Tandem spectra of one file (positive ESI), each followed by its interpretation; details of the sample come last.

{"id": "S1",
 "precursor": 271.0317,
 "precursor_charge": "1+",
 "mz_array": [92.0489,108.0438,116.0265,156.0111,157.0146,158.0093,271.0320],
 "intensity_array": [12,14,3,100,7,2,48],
 "ann": ["C6H6N+ from *c1ccc(N)cc1","C6H6NO+","C3H6N3S+","C6H6NO2S+ from *S(=O)(=O)c1ccc(N)cc1","","C6H8NS2+","C9H11N4O2S2+ (precursor)"]}
Assignment: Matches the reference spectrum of sulfamethizole. Formula C9H10N4O2S2, ion [M+H]+, structure Cc1nnc(NS(=O)(=O)c2ccc(N)cc2)s1. Belongs to Benzenoids > Benzene and substituted derivatives. RT 133 s.

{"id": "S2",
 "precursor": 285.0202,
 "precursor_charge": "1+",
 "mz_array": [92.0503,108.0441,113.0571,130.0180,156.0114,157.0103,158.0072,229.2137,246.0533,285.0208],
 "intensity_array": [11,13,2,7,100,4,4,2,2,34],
 "ann": ["C6H6N+","C6H6NO+","","","C6H6NO2S+","","","","","C10H10ClN4O2S+ (precursor)"]}
Assignment: [M+H]+, C10H9ClN4O2S, Nc1ccc(S(=O)(=O)Nc2ccc(Cl)nn2)cc1, Sulfachloropyridazine [level 2] Alternative with the same formula: Sulfaclozine (Nc1ccc(S(=O)(=O)Nc2cncc(Cl)n2)cc1). Compound class: Benzenoids / Benzene and substituted derivatives. RT 153 s.

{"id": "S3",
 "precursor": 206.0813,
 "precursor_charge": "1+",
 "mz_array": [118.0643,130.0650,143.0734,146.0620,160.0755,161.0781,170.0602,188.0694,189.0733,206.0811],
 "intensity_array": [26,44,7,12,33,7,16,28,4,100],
 "ann": ["C8H8N+ from *c1c[nH]c2ccccc12","C9H8N+ indolylmethyl (quinolinium)","","","C10H10NO+ (CH2O2 lost)","","C11H8NO+ (2 H2O lost)","C11H10NO2+ (H2O lost)","","C11H12NO3+ (precursor)"]}
Assignment: Neutral formula C11H11NO3 ([M+H]+); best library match Indolelactic acid, SMILES O=C(O)C(O)Cc1c[nH]c2ccccc12. Stereochemistry is not determined. Belongs to Organoheterocyclic compounds / Indoles and derivatives. RT 155 s.

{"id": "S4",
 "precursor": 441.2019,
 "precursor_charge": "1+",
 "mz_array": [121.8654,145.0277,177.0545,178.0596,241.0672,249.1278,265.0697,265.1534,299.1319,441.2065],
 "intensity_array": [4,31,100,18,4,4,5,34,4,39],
 "ann": ["","C9H5O2+","C10H9O3+","","","C18H17O+","","C14H21N2O3+","","C24H29N2O6+ (precursor)"]}
Assignment: Level 3: C24H28N2O6 | [M+H]+ | Diferuloyl putrescine or isomer | COc1cc(C=CC(=O)NCCCCNC(=O)C=Cc2ccc(O)c(OC)c2)ccc1O. Compound class: Benzenoids > Phenols. RT 203 s.

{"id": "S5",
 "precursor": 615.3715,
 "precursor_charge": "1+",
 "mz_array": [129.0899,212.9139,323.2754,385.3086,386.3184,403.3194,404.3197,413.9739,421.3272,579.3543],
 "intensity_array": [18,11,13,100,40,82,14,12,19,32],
 "ann": ["C7H13O2+","","C24H35+","C26H41O2+","","C26H43O3+","","","","C32H51O9+ (2 H2O lost)"]}
Assignment: Likely formula C32H54O11 ([M+H]+, ion C32H55O11+). Class: Steroids and steroid derivatives. (p = 0.93). RT 248 s.

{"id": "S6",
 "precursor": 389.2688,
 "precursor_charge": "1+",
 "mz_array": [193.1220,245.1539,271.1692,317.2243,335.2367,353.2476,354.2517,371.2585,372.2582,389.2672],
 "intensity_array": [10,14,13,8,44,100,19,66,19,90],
 "ann": ["C12H17O2+","C16H21O2+","C18H23O2+","C24H29+ (H8O4 lost)","C24H31O+ (3 H2O lost)","C24H33O2+ (2 H2O lost)","","C24H35O3+ (H2O lost)","","C24H37O4+ (precursor)"]}
Assignment: Ion formula C24H37O4+; adduct and structure open. Class: Steroids and steroid derivatives. (p = 1.00). RT 255 s.

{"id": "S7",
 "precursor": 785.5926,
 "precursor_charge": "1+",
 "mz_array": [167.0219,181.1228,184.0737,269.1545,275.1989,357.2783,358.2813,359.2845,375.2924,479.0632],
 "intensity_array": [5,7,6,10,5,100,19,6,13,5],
 "ann": ["","C11H17O2+","","C18H21O2+","C18H27O2+","C24H37O2+","","","",""]}
Assignment: Ion formula C48H81O8+; adduct and structure open. (p = 0.99). RT 312 s.

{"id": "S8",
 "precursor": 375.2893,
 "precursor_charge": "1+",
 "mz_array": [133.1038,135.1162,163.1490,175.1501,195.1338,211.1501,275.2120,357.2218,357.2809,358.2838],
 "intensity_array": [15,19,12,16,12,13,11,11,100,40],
 "ann": ["","C10H15+","C12H19+","","","","","","C24H37O2+ (H2O lost)",""]}
Assignment: Ion formula C24H39O3+; adduct and structure open. Class: Steroids and steroid derivatives. (p = 1.00). RT 313 s.

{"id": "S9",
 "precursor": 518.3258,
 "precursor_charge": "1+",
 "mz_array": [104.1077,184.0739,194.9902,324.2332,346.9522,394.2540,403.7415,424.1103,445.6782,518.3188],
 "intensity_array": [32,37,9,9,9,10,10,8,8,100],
 "ann": ["C5H14NO+","C5H15NO4P+","","","","","","","","C26H49NO7P+ (precursor)"]}
Assignment: LPC 18:3, C26H48NO7P, [M+H]+; lysophosphatidylcholine by its class-specific fragments. RT 331 s.

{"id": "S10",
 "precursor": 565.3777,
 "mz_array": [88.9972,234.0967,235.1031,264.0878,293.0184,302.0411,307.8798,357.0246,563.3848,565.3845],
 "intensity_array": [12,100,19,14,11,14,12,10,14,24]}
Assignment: No annotation. RT 336 s.

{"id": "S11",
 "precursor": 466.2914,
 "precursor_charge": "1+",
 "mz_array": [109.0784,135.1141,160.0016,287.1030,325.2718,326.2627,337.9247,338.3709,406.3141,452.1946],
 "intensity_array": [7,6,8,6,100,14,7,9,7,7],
 "ann": ["","","","","C20H37O3+","","","","",""]}
Assignment: Fragments are those of a lysophosphatidylethanolamine. Mass fits LPE 17:1, C22H44NO7P, as [M+H]+. Double-bond position and branching are not determined. RT 341 s.

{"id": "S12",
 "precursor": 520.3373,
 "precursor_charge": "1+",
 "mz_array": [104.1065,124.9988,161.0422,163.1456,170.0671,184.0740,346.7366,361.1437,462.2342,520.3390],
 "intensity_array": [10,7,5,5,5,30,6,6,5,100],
 "ann": ["C5H14NO+","C2H6O4P+","","","","","","","","C26H51NO7P+ (precursor)"]}
Assignment: Lipid: LPC 18:2 (C26H50NO7P, [M+H]+). RT 350 s.

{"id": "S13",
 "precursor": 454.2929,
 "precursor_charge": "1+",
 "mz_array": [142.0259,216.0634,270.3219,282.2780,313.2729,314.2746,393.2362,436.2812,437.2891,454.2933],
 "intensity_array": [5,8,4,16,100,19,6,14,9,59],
 "ann": ["C2H9NO4P+","C5H15NO6P+","","C18H36NO+","C19H37O3+","","","C21H43NO6P+ (H2O lost)","","C21H45NO7P+ (precursor)"]}
Assignment: Lipid: LPE 16:0 (C21H44NO7P, [M+H]+). The spectrum gives chain length, not branching or attachment site. RT 355 s.

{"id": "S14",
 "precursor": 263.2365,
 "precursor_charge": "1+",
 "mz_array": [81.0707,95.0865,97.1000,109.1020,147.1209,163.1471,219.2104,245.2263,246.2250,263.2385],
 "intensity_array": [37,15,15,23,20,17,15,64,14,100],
 "ann": ["C6H9+","C7H11+","C7H13+","C8H13+","","C12H19+","C16H27+ (C2H4O lost)","C18H29+ (H2O lost)","","C18H31O+ (precursor)"]}
Assignment: Ion formula C18H31O+; adduct and structure open. (p = 0.99). RT 358 s.

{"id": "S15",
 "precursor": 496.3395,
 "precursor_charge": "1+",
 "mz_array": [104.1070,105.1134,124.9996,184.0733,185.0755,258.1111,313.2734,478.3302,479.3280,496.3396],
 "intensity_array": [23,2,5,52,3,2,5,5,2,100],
 "ann": ["C5H14NO+","","C2H6O4P+","C5H15NO4P+","","","C19H37O3+","C24H49NO6P+ (H2O lost)","","C24H51NO7P+ (precursor)"]}
Assignment: Fragments are those of a lysophosphatidylcholine. Mass fits LPC 16:0, C24H50NO7P, as [M+H]+. RT 368 s.

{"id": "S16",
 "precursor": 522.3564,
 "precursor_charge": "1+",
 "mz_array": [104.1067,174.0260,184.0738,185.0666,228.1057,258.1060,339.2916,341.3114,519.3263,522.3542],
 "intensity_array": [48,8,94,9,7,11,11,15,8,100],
 "ann": ["C5H14NO+","","C5H15NO4P+","","","","","","","C26H53NO7P+ (precursor)"]}
Assignment: lysophosphatidylcholine; LPC 18:1; C26H52NO7P; [M+H]+. RT 379 s.

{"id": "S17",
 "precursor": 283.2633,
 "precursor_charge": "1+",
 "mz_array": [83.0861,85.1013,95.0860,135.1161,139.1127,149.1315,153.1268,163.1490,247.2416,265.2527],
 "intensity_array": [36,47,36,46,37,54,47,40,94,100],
 "ann": ["C6H11+","C6H13+","C7H11+","C10H15+","C9H15O+","C11H17+","C10H17O+","","C18H31+ (2 H2O lost)","C18H33O+ (H2O lost)"]}
Assignment: Ion formula C18H35O2+; adduct and structure open. Possibly formed in the source. (p = 1.00). RT 379 s.

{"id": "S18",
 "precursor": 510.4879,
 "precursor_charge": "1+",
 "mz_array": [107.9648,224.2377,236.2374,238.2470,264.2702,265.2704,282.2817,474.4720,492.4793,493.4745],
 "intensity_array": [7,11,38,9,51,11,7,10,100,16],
 "ann": ["","C15H30N+","C16H30N+","","C18H34N+","","","","C32H62NO2+ (H2O lost)",""]}
Assignment: Level 3: Cer 32:1;O2 | C32H63NO3 | [M+H]+. RT 550 s.

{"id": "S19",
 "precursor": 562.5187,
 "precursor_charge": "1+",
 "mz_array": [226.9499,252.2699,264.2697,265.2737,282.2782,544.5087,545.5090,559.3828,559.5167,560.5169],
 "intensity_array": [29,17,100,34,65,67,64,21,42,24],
 "ann": ["","C17H34N+","C18H34N+","","C18H36NO+","C36H66NO2+ (H2O lost)","","","",""]}
Assignment: [M+H]+ of Cer 18:1;O2/18:2, C36H67NO3 (rule-based lipid annotation). RT 560 s.

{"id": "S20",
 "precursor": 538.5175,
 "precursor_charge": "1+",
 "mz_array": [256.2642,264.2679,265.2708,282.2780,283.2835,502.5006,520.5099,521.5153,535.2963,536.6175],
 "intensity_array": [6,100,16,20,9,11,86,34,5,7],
 "ann": ["C16H34NO+","C18H34N+","","C18H36NO+","","C34H64NO+ (2 H2O lost)","C34H66NO2+ (H2O lost)","","",""]}
Assignment: Lipid: Cer 18:1;O2/16:0 (C34H67NO3, [M+H]+). Double-bond positions are not determined. RT 583 s.

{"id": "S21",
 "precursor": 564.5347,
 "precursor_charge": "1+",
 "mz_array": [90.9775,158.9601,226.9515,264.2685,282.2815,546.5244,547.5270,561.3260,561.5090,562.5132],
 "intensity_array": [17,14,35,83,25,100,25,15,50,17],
 "ann": ["","","","C18H34N+","","C36H68NO2+ (H2O lost)","","","",""]}
Assignment: ceramide; Cer 18:1;O2/18:1; C36H69NO3; [M+H]+. RT 588 s.

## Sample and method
Organism or sample type: Homo sapiens
Mass spectrometer: impact
Sample metadata: time: day 18; material: feces; clinical group: healthy; extract: ethanol-water (9:1); method: C18 reverse phase, ESI positive, Maxis Impact HD
Data set: Malawi Legume Study
Accession: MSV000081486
